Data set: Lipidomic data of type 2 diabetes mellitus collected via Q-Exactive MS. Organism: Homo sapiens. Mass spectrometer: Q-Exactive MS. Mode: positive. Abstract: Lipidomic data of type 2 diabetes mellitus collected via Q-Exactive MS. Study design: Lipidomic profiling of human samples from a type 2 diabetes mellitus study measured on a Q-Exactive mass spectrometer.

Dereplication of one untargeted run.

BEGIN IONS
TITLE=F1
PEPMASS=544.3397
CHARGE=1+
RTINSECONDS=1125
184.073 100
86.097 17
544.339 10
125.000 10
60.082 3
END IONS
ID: Likely formula C28H50NO7P ([M+H]+, ion C28H51NO7P+).

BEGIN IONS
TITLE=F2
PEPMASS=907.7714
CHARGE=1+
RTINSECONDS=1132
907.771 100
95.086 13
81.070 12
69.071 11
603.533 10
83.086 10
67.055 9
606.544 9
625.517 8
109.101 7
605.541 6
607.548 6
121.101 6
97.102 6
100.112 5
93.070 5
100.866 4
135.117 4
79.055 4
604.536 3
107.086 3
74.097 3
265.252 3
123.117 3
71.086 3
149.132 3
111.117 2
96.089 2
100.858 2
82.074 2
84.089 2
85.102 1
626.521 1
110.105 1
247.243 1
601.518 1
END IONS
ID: Main product ions: 95.086 C7H11+, 81.070 C6H9+, 69.071 C5H9+. Best ion formula, uncertain: C57H104NaO6+.

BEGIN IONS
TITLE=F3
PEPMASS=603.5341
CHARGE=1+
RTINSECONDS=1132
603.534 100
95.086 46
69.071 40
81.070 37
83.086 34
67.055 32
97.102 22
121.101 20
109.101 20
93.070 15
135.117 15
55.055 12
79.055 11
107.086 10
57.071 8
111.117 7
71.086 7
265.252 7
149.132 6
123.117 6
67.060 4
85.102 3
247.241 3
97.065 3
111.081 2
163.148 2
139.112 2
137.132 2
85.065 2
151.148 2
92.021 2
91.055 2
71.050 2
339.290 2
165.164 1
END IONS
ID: The ion is C39H71O4+. Class: Glycerolipids.

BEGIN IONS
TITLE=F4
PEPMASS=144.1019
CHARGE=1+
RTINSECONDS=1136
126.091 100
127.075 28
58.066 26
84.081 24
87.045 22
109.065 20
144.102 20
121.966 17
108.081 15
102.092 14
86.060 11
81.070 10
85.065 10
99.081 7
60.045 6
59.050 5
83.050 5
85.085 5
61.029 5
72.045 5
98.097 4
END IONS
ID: The ion is C7H14NO2+.

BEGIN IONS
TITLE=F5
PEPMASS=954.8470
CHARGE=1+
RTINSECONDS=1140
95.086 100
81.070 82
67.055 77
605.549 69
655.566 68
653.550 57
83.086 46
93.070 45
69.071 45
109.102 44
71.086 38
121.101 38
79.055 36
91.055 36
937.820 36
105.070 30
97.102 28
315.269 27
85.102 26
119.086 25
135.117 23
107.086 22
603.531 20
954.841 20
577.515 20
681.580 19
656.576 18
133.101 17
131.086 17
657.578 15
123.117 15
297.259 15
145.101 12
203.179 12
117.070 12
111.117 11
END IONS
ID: Peaks explained: 95.086 C7H11+, 81.070 C6H9+, 67.055 C5H7+. triacylglycerol; TG 58:5; C61H108O6; [M+NH4]+. Sum composition; the individual chains are not resolved.

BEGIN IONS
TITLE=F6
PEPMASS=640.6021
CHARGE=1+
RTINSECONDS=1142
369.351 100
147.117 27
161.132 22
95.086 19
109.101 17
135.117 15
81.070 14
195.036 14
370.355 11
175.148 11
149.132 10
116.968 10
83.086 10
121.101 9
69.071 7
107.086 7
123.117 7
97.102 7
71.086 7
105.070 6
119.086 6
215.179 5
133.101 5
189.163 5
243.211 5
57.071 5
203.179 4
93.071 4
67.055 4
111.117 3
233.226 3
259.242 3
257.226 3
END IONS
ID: [M+NH4]+ of CE 16:1, C43H74O2 (rule-based lipid annotation).

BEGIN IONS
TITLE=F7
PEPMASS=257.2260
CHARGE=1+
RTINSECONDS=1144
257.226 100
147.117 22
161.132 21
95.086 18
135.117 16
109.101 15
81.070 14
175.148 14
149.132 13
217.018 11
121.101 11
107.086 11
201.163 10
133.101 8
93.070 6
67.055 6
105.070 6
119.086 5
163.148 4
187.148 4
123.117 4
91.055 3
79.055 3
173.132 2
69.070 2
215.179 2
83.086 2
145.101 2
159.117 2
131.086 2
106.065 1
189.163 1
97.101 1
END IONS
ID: The ion is C19H29+.
Possible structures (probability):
- Androstane-3,17-diol, CC12CCC3C(CCC4CC(O)CCC43C)C1CCC2O as [M+H-2H2O]+: 0.17
- CC12CCCC1C1CC=C3CC(O)CCC3(C)C1CC2 as [M+H-H2O]+: 0.09
- CC12CCCC=C1CCC1C2CCC2(C)C(O)CCC12 as [M+H-H2O]+: 0.09
- none of these: 0.65

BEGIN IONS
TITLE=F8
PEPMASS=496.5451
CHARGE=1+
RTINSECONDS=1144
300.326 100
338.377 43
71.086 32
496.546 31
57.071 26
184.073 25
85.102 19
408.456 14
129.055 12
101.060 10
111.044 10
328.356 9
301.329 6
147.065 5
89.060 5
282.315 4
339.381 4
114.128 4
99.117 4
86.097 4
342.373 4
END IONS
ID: The ion is C33H70NO+.

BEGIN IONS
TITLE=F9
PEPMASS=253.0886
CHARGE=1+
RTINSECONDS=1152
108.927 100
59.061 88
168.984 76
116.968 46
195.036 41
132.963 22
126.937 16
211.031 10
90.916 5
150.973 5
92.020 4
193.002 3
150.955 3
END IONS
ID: Unknown.

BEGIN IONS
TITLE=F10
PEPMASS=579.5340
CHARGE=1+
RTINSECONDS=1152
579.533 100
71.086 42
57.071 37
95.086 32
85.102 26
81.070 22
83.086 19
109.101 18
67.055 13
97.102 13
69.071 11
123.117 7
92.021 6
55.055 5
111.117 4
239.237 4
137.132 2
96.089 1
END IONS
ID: The ion is C37H71O4+.

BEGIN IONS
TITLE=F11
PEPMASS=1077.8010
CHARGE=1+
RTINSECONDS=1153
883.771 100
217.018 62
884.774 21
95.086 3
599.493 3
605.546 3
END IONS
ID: Unknown.

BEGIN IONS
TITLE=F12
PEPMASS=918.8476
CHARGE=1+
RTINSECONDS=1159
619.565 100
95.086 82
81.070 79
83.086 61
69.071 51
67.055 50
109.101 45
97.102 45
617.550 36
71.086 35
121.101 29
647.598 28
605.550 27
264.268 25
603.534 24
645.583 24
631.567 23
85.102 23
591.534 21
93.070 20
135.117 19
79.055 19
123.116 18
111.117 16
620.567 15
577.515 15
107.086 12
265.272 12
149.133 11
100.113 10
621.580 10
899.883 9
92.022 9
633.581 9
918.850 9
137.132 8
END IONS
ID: Fragments: 109.101 C8H13+, 95.086 C7H11+, 83.086 C6H11+, 81.070 C6H9+, 69.071 C5H9+, 67.055 C5H7+. Level 3: TG 55:2 | C58H108O6 | [M+NH4]+.

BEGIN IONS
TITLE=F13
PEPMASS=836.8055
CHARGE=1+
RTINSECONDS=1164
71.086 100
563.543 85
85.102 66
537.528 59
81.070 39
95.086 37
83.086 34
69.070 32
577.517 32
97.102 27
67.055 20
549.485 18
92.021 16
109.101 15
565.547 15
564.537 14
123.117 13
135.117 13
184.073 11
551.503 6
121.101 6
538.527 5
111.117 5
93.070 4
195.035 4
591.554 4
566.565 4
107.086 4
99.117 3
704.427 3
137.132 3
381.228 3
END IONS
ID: Likely formula C53H102O5 ([M+NH4]+, ion C53H106NO5+).

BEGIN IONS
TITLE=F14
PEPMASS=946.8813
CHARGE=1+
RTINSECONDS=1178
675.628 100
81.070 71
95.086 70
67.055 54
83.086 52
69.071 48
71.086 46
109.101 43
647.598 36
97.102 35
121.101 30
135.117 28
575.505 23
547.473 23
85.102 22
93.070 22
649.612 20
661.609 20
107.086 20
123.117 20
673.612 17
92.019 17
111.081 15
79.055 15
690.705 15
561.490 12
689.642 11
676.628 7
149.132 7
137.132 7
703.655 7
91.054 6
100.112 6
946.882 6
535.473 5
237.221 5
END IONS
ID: Main product ions: 675.628 C44H83O4+, 95.086 C7H11+, 81.070 C6H9+, 67.055 C5H7+. [M+NH4]+ of TG 57:2, C60H112O6 (rule-based lipid annotation). Only the total of carbons and double bonds is known.

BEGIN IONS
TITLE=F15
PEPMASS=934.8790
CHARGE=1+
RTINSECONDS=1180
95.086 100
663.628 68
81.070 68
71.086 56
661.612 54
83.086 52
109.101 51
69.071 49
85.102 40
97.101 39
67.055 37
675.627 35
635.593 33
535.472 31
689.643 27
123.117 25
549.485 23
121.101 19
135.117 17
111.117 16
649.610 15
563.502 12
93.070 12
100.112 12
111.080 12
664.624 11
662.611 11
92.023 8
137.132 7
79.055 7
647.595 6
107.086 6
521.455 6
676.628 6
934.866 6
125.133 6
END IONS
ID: Main product ions: 95.086 C7H11+, 81.070 C6H9+, 71.086 C5H11+. The ion is C59H116NO6+.

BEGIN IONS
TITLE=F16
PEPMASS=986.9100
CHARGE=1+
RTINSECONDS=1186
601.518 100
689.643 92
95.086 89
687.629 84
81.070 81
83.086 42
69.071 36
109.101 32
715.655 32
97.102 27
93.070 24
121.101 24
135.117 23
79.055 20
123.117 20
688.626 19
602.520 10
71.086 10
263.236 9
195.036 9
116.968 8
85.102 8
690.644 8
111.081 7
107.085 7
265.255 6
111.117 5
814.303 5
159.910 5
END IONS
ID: triacylglycerol; TG 60:3; C63H116O6; [M+NH4]+.

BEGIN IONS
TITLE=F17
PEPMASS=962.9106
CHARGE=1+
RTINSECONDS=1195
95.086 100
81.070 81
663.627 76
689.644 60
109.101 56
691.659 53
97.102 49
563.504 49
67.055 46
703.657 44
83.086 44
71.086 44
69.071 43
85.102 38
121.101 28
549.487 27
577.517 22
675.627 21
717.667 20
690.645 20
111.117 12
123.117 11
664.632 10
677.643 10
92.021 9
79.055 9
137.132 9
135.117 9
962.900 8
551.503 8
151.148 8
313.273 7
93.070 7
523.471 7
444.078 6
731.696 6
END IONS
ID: Fragment formulas: 689.644 C45H85O4+, 109.101 C8H13+, 95.086 C7H11+, 81.070 C6H9+. The ion is C61H120NO6+.

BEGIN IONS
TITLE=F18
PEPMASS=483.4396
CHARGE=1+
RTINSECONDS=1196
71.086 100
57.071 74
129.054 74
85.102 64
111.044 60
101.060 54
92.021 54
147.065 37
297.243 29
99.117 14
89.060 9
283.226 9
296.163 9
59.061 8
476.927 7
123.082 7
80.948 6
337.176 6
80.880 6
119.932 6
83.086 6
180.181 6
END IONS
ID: Likely formula C30H58O4 ([M+H]+, ion C30H59O4+).
Possible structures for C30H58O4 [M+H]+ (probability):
- bis(10-methylundecyl) hexanedioate, CC(C)CCCCCCCCCOC(=O)CCCCC(=O)OCCCCCCCCCC(C)C: 0.24
- didodecyl hexanedioate, CCCCCCCCCCCCOC(=O)CCCCC(=O)OCCCCCCCCCCCC: 0.09
- bis(2-ethyldecyl) hexanedioate, CCCCCCCCC(CC)COC(=O)CCCCC(=O)OCC(CC)CCCCCCCC: 0.05
- bis(2-butyloctyl) hexanedioate, CCCCCCC(CCCC)COC(=O)CCCCC(=O)OCC(CCCC)CCCCCC: 0.04
- none of these: 0.58
